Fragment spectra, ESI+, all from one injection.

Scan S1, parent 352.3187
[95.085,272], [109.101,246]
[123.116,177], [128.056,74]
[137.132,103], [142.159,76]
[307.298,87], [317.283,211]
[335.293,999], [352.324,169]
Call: Fragment formulas: 335.293 C22H39O2+, 317.283 C22H37O+, 137.132 C10H17+, 123.116 C9H15+, 109.101 C8H13+, 95.085 C7H11+. Composition C22H42NO2+; not identified further. (p = 0.99). tR 1152 s.

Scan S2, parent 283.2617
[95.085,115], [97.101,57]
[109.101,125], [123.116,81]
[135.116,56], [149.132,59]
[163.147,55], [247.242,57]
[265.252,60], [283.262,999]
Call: Fragment formulas: 109.101 C8H13+, 95.085 C7H11+. C18H35O2+; most likely C18H34O2 as [M+H]+. No structure assigned. (p = 0.93). tR 1155 s.

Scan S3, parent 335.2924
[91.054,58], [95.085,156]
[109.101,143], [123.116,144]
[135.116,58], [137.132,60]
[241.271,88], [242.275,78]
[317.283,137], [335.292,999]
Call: Composition C22H39O2+; not identified further. (p = 1.00). tR 1157 s.

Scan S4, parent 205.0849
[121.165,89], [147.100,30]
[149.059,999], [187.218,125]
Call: Composition C12H13O3+; not identified further. (p = 0.92). tR 1162 s.

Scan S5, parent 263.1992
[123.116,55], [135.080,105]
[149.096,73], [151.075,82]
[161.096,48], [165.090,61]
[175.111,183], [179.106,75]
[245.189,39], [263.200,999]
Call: Fragment formulas: 175.111 C12H15O+, 151.075 C9H11O2+, 135.080 C9H11O+. Composition C17H27O2+; not identified further. (p = 0.99). tR 1175 s.

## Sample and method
Organism: Homo sapiens
Instrument: LTQ Orbitrap Velos
Time: 24 h
Treatment: icMERS-CoV infection
Extract: MPLEx chloroform phase (lipids)
Material: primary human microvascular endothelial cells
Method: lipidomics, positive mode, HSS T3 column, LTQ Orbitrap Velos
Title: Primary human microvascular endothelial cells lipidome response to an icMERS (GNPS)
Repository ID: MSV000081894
